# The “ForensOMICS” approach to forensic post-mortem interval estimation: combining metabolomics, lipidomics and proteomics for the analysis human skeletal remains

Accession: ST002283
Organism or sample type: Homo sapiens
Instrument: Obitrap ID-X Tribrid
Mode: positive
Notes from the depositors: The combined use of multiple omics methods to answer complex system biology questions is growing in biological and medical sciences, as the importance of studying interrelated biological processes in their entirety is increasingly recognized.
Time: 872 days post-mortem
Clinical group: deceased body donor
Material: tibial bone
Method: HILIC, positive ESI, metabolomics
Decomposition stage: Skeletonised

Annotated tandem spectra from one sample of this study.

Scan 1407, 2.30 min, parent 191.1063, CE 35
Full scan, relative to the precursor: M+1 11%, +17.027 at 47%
191.106 583 C12H15O2+ (precursor) / 173.096 345 C12H13O+ loss of H2O / 163.111 999 C11H15O+ loss of CO / 149.096 156 C10H13O+ loss of C2H2O / 147.116 92 C11H15+ loss of CO2 / 145.101 756 C11H13+ loss of CH2O2 / 135.116 317 C10H15+ loss of C2O2 / 135.080 88 C9H11O+ loss of C3H4O / 131.085 511 C10H11+ loss of C2H4O2 / 130.077 112 C10H10+• / 129.070 121 C10H9+ loss of C2H6O2 / 121.101 442 C9H13+ loss of C3H2O2 / 121.064 230 C8H9O+ loss of C4H6O / 119.085 384 C9H11+ loss of C3H4O2 / 117.069 380 C9H9+ loss of C3H6O2 / 109.065 85 C7H9O+ loss of C5H6O / 107.085 694 C8H11+ loss of C4H4O2 / 107.049 74 C7H7O+ loss of C5H8O / 105.070 313 C8H9+ loss of C4H6O2 / 97.064 161 C6H9O+ loss of C6H6O / 95.049 173 C6H7O+ loss of C6H8O / 93.070 861 C7H9+ loss of C5H6O2 / 91.054 752 C7H7+ loss of C5H8O2 / 81.070 198 C6H9+ loss of C6H6O2 / 79.054 793 C6H7+ loss of C6H8O2 / 67.054 542 C5H7+ loss of C7H8O2 / 55.054 131 C4H7+ loss of C8H8O2 / 55.018 376 C3H3O+ loss of C9H12O
Annotation: Composition C12H15O2+; not identified further.

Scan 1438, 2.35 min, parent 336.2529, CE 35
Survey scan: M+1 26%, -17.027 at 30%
336.253 999 C20H34NO3+ (precursor) / 318.242 410 C20H32NO2+ loss of H2O / 318.207 15 / 290.247 49 C19H32NO+ loss of CH2O2 / 272.163 9 / 220.170 10 / 206.153 10 / 192.138 19 C12H18NO+ loss of C8H16O2 / 179.130 45 C11H17NO+• / 178.122 8 / 136.075 36 C8H10NO+ / 123.068 15 / 122.060 20 C7H8NO+ / 120.080 17 C8H10N+
Annotation: Ion C20H34NO3+, likely [M+H]+ of C20H33NO3; structure open.

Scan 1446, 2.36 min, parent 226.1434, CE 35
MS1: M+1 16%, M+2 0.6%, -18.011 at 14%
226.143 161 C12H20NO3+ (precursor) / 208.133 999 C12H18NO2+ loss of H2O / 190.122 46 C12H16NO+ loss of 2 H2O / 184.133 39 / 180.138 34 / 166.122 98 C10H16NO+ loss of C2H4O2 / 162.127 37 / 148.112 47 C10H14N+ loss of C2H6O3 / 138.127 31 / 123.080 35 / 106.065 23 / 98.060 21 / 96.044 49 C5H6NO+ loss of C7H14O2 / 95.085 85 C7H11+ loss of C5H9NO3 / 93.070 27 / 82.065 20 / 80.049 21 / 79.054 20 / 70.028 47 C3H4NO+ loss of C9H16O2 / 67.054 30
Annotation: Ion C12H20NO3+, likely [M+H]+ of C12H19NO3; structure open.

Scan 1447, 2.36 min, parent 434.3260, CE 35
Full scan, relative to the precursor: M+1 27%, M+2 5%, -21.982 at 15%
434.326 999 C26H44NO4+ (precursor) / 416.315 130 C26H42NO3+ loss of H2O / 398.305 10 / 388.321 6 C25H42NO2+ loss of CH2O2
Annotation: Composition C26H44NO4+; not identified further.

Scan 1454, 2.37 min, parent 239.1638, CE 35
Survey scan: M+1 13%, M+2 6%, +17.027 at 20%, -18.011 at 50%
203.142 264 C14H19O+ loss of 2 H2O / 185.132 263 C14H17+ loss of 3 H2O / 175.148 166 C13H19+ loss of CH2O2 + H2O / 161.132 420 C12H17+ loss of C2H6O3 / 147.116 164 C11H15+ loss of C3H8O3 / 145.101 252 C11H13+ loss of C3H10O3 / 133.101 214 C10H13+ loss of C4H10O3 / 125.096 222 C8H13O+ loss of C6H10O2 / 121.101 424 C9H13+ loss of C5H10O3 / 119.085 432 C9H11+ loss of C5H12O3 / 109.101 197 C8H13+ loss of C6H10O3 / 109.065 169 C7H9O+ loss of C7H14O2 / 107.085 392 C8H11+ loss of C6H12O3 / 105.070 431 C8H9+ loss of C6H14O3 / 97.064 240 C6H9O+ loss of C8H14O2 / 95.085 856 C7H11+ loss of C7H12O3 / 95.049 213 C6H7O+ loss of C8H16O2 / 93.070 859 C7H9+ loss of C7H14O3 / 91.054 509 C7H7+ loss of C7H16O3 / 89.059 703 / 83.049 266 C5H7O+ loss of C9H16O2 / 81.070 999 C6H9+ loss of C8H14O3 / 79.054 671 C6H7+ loss of C8H16O3 / 69.070 380 C5H9+ loss of C9H14O3 / 67.054 581 C5H7+ loss of C9H16O3 / 57.033 181 C3H5O+ loss of C11H18O2 / 55.054 404 C4H7+ loss of C10H16O3 / 55.018 165 C3H3O+ loss of C11H20O2
Annotation: Composition C14H23O3+; not identified further.

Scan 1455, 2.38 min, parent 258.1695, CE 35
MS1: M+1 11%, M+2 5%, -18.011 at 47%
258.169 999 C13H24NO4+ (precursor) / 240.159 893 C13H22NO3+ loss of H2O / 227.127 371 C12H19O4+ loss of CH5N / 222.148 111 C13H20NO2+ loss of 2 H2O / 209.117 356 C12H17O3+ loss of CH7NO / 191.106 327 C12H15O2+ loss of CH9NO2 / 181.122 437 C11H17O2+ loss of C2H7NO2 / 163.111 455 C11H15O+ loss of C2H9NO3 / 153.127 159 C10H17O+ loss of C3H7NO3 / 145.101 115 C11H13+ loss of C2H11NO4 / 135.116 197 C10H15+ loss of C3H9NO4 / 131.085 95 C10H11+ loss of C3H13NO4 / 128.070 102 C6H10NO2+ loss of C7H14O2 / 121.101 105 C9H13+ loss of C4H11NO4 / 111.080 169 C7H11O+ loss of C6H13NO3 / 111.044 612 C6H7O2+ loss of C7H17NO2 / 109.101 118 C8H13+ loss of C5H11NO4 / 107.085 158 C8H11+ loss of C5H13NO4 / 95.085 167 C7H11+ loss of C6H13NO4 / 93.070 197 C7H9+ loss of C6H15NO4 / 91.054 95 C7H7+ loss of C6H17NO4 / 86.060 166 C4H8NO+ loss of C9H16O3 / 83.049 218 C5H7O+ loss of C8H17NO3 / 81.070 180 C6H9+ loss of C7H15NO4 / 79.054 107 C6H7+ loss of C7H17NO4 / 71.049 205 C4H7O+ loss of C9H17NO3 / 67.054 221 C5H7+ loss of C8H17NO4 / 55.018 108 C3H3O+
Annotation: Ion C13H24NO4+, likely [M+H]+ of C13H23NO4; structure open.

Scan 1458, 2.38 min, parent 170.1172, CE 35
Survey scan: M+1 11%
170.117 164 C9H16NO2+ (precursor) / 153.091 45 / 142.122 113 / 135.080 115 C9H11O+ loss of H2O + NH3 / 125.096 352 C8H13O+ loss of CH3NO / 124.112 220 C8H14N+ loss of CH2O2 / 117.069 40 / 109.101 44 / 109.064 34 / 107.085 403 C8H11+ loss of CH5NO2 / 100.112 111 C6H14N+ loss of C3H2O2 / 100.075 69 / 97.101 439 C7H13+ loss of C2H3NO2 / 93.070 116 C7H9+ loss of C2H7NO2 / 91.054 67 C7H7+ loss of C2H9NO2 / 86.060 99 C4H8NO+ loss of C5H8O / 83.085 449 C6H11+ loss of C3H5NO2 / 83.049 44 C5H7O+ loss of C4H9NO / 81.070 157 C6H9+ loss of C3H7NO2 / 79.054 370 C6H7+ loss of C3H9NO2 / 72.044 34 C3H6NO+ loss of C6H10O / 69.070 84 C5H9+ loss of C4H7NO2 / 69.033 55 C4H5O+ loss of C5H11NO / 67.054 173 C5H7+ loss of C4H9NO2 / 58.065 32 C3H8N+ loss of C6H8O2 / 57.070 212 / 55.054 999 C4H7+ loss of C5H9NO2 / 55.018 153 C3H3O+ loss of C6H13NO
Annotation: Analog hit: Azelaic acid | O=C(O)CCCCCCCC(=O)O | [M+H-H2O]+ | delta -0.9840 | +HN -O. That gives C9H16NO2+. Most simply O replaced by NH (such as acid to amide), position undetermined. The scaffold is a hypothesis.

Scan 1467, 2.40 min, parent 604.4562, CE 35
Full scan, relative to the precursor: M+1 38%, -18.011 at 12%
604.455 999 C36H62NO6+ (precursor) / 586.445 23 C36H60NO5+ loss of H2O / 504.368 54 C30H50NO5+ loss of C6H12O / 486.357 64 C30H48NO4+ loss of C6H14O2 / 468.347 6 / 432.347 34 C27H46NO3+ loss of C9H16O3 / 414.336 33 C27H44NO2+ loss of C9H18O4 / 360.253 65 C22H34NO3+ / 332.258 24 C21H34NO2+ / 330.242 5 C21H32NO2+
Annotation: Best ion formula, uncertain: C36H62NO6+. Another ion of the same compound would help confirm this.

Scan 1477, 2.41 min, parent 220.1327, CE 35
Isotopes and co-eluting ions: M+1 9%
220.133 999 C13H18NO2+ (precursor) / 202.122 66 C13H16NO+ loss of H2O / 184.112 108 C13H14N+ loss of 2 H2O / 182.948 6 / 174.128 8 / 169.089 7 / 160.075 7 / 156.080 14 C11H10N+ loss of C2H8O2 / 143.073 7 / 142.065 18 C10H8N+ loss of C3H10O2 / 132.080 22 C9H10N+ loss of C4H8O2 / 131.072 7 / 130.065 15 C9H8N+ loss of C4H10O2 / 120.080 15 C8H10N+ loss of C5H8O2 / 119.073 254 C8H9N+• / 118.065 280 C8H8N+ loss of C5H10O2 / 117.057 9
Annotation: Ion C13H18NO2+, likely [M+H]+ of C13H17NO2; structure open.

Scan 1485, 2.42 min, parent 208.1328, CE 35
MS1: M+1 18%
208.133 999 C12H18NO2+ (precursor) / 190.122 353 C12H16NO+ loss of H2O / 190.097 29 / 183.161 11 / 181.980 12 / 172.112 23 C12H14N+ loss of 2 H2O / 166.122 17 C10H16NO+ loss of C2H2O / 165.078 54 C9H11NO2+• / 162.127 177 C11H16N+ loss of CH2O2 / 151.062 48 C8H9NO2+• / 149.119 63 C10H15N+• / 148.112 19 C10H14N+ loss of C2H4O2 / 148.075 11 / 144.080 12 / 134.096 18 C9H12N+ loss of C3H6O2 / 133.088 12 / 133.052 21 / 120.080 72 C8H10N+ loss of C4H8O2 / 119.073 13 / 110.060 28 C6H8NO+ loss of C6H10O / 107.072 49 C7H9N+• / 106.065 224 C7H8N+ loss of C5H10O2 / 96.044 16 C5H6NO+ loss of C7H12O / 94.065 26 C6H8N+ loss of C6H10O2 / 93.057 139 C6H7N+• / 82.065 13 / 56.057 11 / 55.054 21 C4H7+ loss of C8H11NO2
Annotation: Composition C12H18NO2+; not identified further.

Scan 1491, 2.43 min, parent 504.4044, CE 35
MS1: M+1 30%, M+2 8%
504.404 999 C31H54NO4+ (precursor) / 486.357 6 / 448.341 39 C27H46NO4+ loss of C4H8 / 434.326 158 C26H44NO4+ loss of C5H10 / 430.331 8 C27H44NO3+ loss of C4H10O / 416.316 30 / 222.148 47 C13H20NO2+ / 204.138 39 C13H18NO+
Annotation: Ion C31H54NO4+; neutral C31H53NO4, RDBE 6; structure open.

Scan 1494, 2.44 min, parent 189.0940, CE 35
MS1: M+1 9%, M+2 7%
189.094 206 C9H17O2S+ (precursor) / 161.099 63 C8H17OS+ loss of CO / 125.096 96 C8H13O+ loss of CH4OS / 107.085 23 / 97.101 328 C7H13+ loss of C2H4O2S / 95.085 37 / 81.070 73 C6H9+ loss of C3H8O2S / 79.054 52 C6H7+ loss of C3H10O2S / 69.070 122 C5H9+ loss of C4H8O2S / 67.054 26 / 65.005 45 CH5OS+ loss of C8H12O / 61.010 31 / 55.054 999 C4H7+ loss of C5H10O2S / 55.018 146 C3H3O+ loss of C6H14OS / 53.038 24
Annotation: Composition C9H17O2S+; not identified further.

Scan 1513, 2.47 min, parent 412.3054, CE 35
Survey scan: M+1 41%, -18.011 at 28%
412.306 999 C23H42NO5+ (precursor) / 394.332 57 / 394.297 26 / 312.253 18 / 295.227 35 C18H31O3+ loss of C5H11NO2 / 284.222 21 C16H30NO3+ loss of C7H12O2 / 282.242 17 C17H32NO2+ loss of C6H10O3 / 270.206 26 C15H28NO3+ loss of C8H14O2 / 254.212 16 / 226.216 41 C14H28NO+ loss of C9H14O4 / 208.169 20 C13H22NO+ / 180.138 16 C11H18NO+ / 166.122 23 C10H16NO+ / 152.143 17 C10H18N+ / 138.127 209 C9H16N+ / 137.119 120 / 126.127 16 C8H16N+ / 126.091 19 C7H12NO+ / 125.096 13 C8H13O+ / 123.116 15 C9H15+ / 100.112 35 C6H14N+ / 95.085 19 C7H11+ / 82.065 27 C5H8N+ / 81.070 26 C6H9+ / 81.057 147 / 72.080 22 C4H10N+ / 69.070 20 C5H9+ / 67.054 17 C5H7+
Annotation: Best ion formula, uncertain: C23H42NO5+.
Ranked candidates for C23H38O5 [M+NH4]+: Gemeprost, CCCCC(C)(C)C(O)C=CC1C(O)CC(=O)C1CCCCC=CC(=O)OC (0.10) | none of these (0.90)

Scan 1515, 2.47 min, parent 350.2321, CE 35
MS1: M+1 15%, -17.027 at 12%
350.232 999 C20H32NO4+ (precursor) / 332.258 33 / 332.221 566 C20H30NO3+ loss of H2O / 325.062 14 / 314.211 232 C20H28NO2+ loss of 2 H2O / 304.226 78 C19H30NO2+ loss of CH2O2 / 286.216 113 C19H28NO+ loss of CH2O2 + H2O / 272.981 13 / 250.160 16 / 234.147 12 / 221.140 15 / 216.138 19 / 171.931 12 / 153.879 14 / 151.096 16 / 133.893 12 / 119.073 14 / 106.065 32 C7H8N+ / 95.085 15 / 93.131 13 / 89.059 14
Annotation: Composition C20H32NO4+; not identified further.

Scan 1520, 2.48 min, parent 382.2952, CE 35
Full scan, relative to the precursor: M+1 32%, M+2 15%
382.295 999 C22H40NO4+ (precursor) / 364.285 24 / 266.175 14 C15H24NO3+ loss of C7H16O / 240.195 33 C14H26NO2+ loss of C8H14O2 / 228.195 15 C13H26NO2+ loss of C9H14O2 / 226.180 31 C13H24NO2+ loss of C9H16O2 / 212.164 21 C12H22NO2+ loss of C10H18O2 / 210.148 20 C12H20NO2+ loss of C10H20O2 / 194.153 55 C12H20NO+ loss of C10H20O3 / 172.133 33 C9H18NO2+ / 168.174 14 C11H22N+ / 158.117 53 C8H16NO2+ / 156.175 18 C10H22N+ / 154.122 22 C9H16NO+ / 142.159 23 C9H20N+ / 140.107 35 C8H14NO+ / 128.143 27 C8H18N+ / 114.127 13 C7H16N+ / 105.069 17 C8H9+ / 97.101 14 C7H13+ / 96.081 31 C6H10N+ / 95.085 19 C7H11+ / 93.069 19 C7H9+ / 86.096 45 C5H12N+ / 86.060 210 C4H8NO+ / 81.069 16 C6H9+ / 80.049 14 C5H6N+ / 70.065 37 C4H8N+
Annotation: Best ion formula, uncertain: C22H40NO4+. Possibly formed in the source.

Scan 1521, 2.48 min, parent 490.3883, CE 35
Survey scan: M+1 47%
490.388 999 C30H52NO4+ (precursor) / 472.339 11 / 472.271 9 / 464.560 8 / 434.325 157 C26H44NO4+ loss of C4H8 / 420.310 55 C25H42NO4+ loss of C5H10 / 416.316 27 C26H42NO3+ loss of C4H10O / 402.301 18 / 401.039 9 / 283.772 7 / 279.286 9 / 260.161 8 / 208.132 156 C12H18NO2+ / 190.122 89 C12H16NO+ / 171.214 7 / 96.859 8
Annotation: Best ion formula, uncertain: C30H52NO4+.

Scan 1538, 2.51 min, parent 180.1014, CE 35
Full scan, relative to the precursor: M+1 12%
180.101 999 C10H14NO2+ (precursor) / 162.091 398 C10H12NO+ loss of H2O / 152.107 20 C9H14NO+ loss of CO / 137.047 57 C7H7NO2+• / 134.096 230 C9H12N+ loss of CH2O2 / 120.081 13 / 119.072 59 C8H9N+• / 118.065 151 C8H8N+ loss of C2H6O2 / 110.060 13 / 107.072 17 / 106.065 95 C7H8N+ loss of C3H6O2 / 94.065 14 / 93.057 434 C6H7N+• / 92.049 346 C6H6N+ loss of C4H8O2 / 82.926 10 / 77.960 9 / 65.038 16 / 55.054 12
Annotation: Ion C10H14NO2+, likely [M+H]+ of C10H13NO2; structure open. Likely class: Pyridines and derivatives.
Ranked candidates for C10H13NO2 [M+H]+: 5-pyridin-3-ylpentanoic acid, O=C(O)CCCCc1cccnc1 (0.45) | fusaric acid, CCCCc1ccc(C(=O)O)nc1 (0.12) | none of these (0.43)

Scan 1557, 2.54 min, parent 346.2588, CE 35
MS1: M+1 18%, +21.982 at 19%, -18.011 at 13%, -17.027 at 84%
328.211 104 / 328.191 109 / 304.230 266 / 293.211 119 C18H29O3+ loss of 2 H2O + NH3 / 275.200 999 C18H27O2+ loss of H9NO3 / 249.184 386 C16H25O2+ loss of C2H11NO3 / 213.163 97 C16H21+ loss of C2H15NO5 / 158.059 97 / 147.116 135 C11H15+ loss of C7H21NO5 / 145.101 145 C11H13+ / 133.101 123 C10H13+ / 131.085 137 C10H11+ / 121.101 156 C9H13+ / 119.085 173 C9H11+ / 117.073 89 / 109.101 152 C8H13+ / 107.085 135 C8H11+ / 105.069 203 C8H9+ / 95.085 185 C7H11+ / 93.070 122 C7H9+ / 93.036 293 / 91.054 84 C7H7+ / 81.070 146 C6H9+ / 79.054 97 C6H7+ / 75.026 188 / 69.070 98 C5H9+ / 67.054 119 C5H7+ / 60.044 341
Annotation: Composition C18H36NO5+; not identified further.

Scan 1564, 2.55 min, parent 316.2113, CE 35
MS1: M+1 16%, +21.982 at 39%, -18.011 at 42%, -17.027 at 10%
298.201 704 C16H28NO4+ loss of H2O / 280.190 250 C16H26NO3+ loss of 2 H2O / 205.158 155 C14H21O+ loss of C2H9NO4 / 187.147 163 C14H19+ loss of C2H11NO5 / 181.158 305 C12H21O+ loss of C4H9NO4 / 163.148 837 C12H19+ loss of C4H11NO5 / 145.101 128 C11H13+ loss of C5H17NO5 / 121.101 761 C9H13+ loss of C7H17NO5 / 119.085 141 C9H11+ loss of C7H19NO5 / 109.101 275 C8H13+ / 107.085 370 C8H11+ / 95.089 183 / 95.085 691 C7H11+ / 93.069 448 C7H9+ / 91.054 187 C7H7+ / 81.070 810 C6H9+ / 79.054 364 C6H7+ / 76.039 999 C2H6NO2+ / 69.070 171 C5H9+ / 67.054 528 C5H7+
Annotation: Ion C16H30NO5+, likely [M+H]+ of C16H29NO5; structure open. Likely class: Carboxylic acids and derivatives.

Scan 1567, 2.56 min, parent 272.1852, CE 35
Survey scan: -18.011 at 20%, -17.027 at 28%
272.185 177 C14H26NO4+ (precursor) / 260.798 28 / 254.174 999 C14H24NO3+ loss of H2O / 236.164 390 C14H22NO2+ loss of 2 H2O / 194.153 58 C12H20NO+ loss of C2H6O3 / 192.174 26 / 182.117 30 / 176.142 35 / 152.070 56 / 150.974 27 / 122.096 50 C8H12N+ loss of C6H14O4 / 120.080 35 / 108.080 34 / 100.075 125 C5H10NO+ loss of C9H16O3 / 98.059 28 / 95.088 27 / 95.085 67 C7H11+ loss of C7H15NO4 / 95.049 36 / 94.065 39 / 93.069 59 C7H9+ loss of C7H17NO4 / 91.054 29 / 82.065 60 C5H8N+ loss of C9H18O4 / 81.069 38 / 80.049 29 / 79.054 31 / 70.065 38 / 69.069 53 C5H9+ / 67.054 68 C5H7+
Annotation: Ion C14H26NO4+, likely [M+H]+ of C14H25NO4; structure open.

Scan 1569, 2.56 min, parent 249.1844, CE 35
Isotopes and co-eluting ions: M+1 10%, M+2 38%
249.184 544 C16H25O2+ (precursor) / 240.210 262 / 189.164 465 C14H21+ loss of C2H4O2 / 133.101 448 C10H13+ loss of C6H12O2 / 121.101 356 C9H13+ loss of C7H12O2 / 119.085 790 C9H11+ loss of C7H14O2 / 109.101 767 C8H13+ loss of C8H12O2 / 107.085 641 C8H11+ loss of C8H14O2 / 95.085 725 C7H11+ loss of C9H14O2 / 93.069 585 C7H9+ loss of C9H16O2 / 91.054 627 C7H7+ loss of C9H18O2 / 81.070 999 C6H9+ loss of C10H16O2 / 79.054 698 C6H7+ loss of C10H18O2 / 67.054 571 C5H7+ loss of C11H18O2 / 59.049 393 C3H7O+ loss of C13H18O / 59.029 344 / 55.054 313 C4H7+ loss of C12H18O2
Annotation: Composition C16H25O2+; not identified further.

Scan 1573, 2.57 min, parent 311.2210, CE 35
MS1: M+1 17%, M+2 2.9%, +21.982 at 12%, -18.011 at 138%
311.221 155 C18H31O4+ (precursor) / 293.210 223 C18H29O3+ loss of H2O / 275.200 999 C18H27O2+ loss of 2 H2O / 257.189 159 C18H25O+ loss of 3 H2O / 249.184 154 C16H25O2+ loss of C2H6O2 / 163.111 124 C11H15O+ loss of C7H16O3 / 149.096 158 C10H13O+ loss of C8H18O3 / 147.116 182 C11H15+ loss of C7H16O4 / 145.101 249 C11H13+ loss of C7H18O4 / 135.116 162 C10H15+ loss of C8H16O4 / 133.101 280 C10H13+ loss of C8H18O4 / 131.085 174 C10H11+ loss of C8H20O4 / 125.096 149 C8H13O+ loss of C10H18O3 / 121.101 340 C9H13+ loss of C9H18O4 / 119.085 309 C9H11+ loss of C9H20O4 / 111.080 447 C7H11O+ / 109.101 189 C8H13+ / 107.085 365 C8H11+ / 105.069 352 C8H9+ / 99.080 142 C6H11O+ / 95.085 443 C7H11+ / 93.069 411 C7H9+ / 91.054 253 C7H7+ / 83.085 361 C6H11+ / 81.069 516 C6H9+ / 79.054 274 C6H7+ / 69.070 229 C5H9+ / 67.054 399 C5H7+
Annotation: Composition C18H31O4+; not identified further. Likely class: Fatty Acyls.
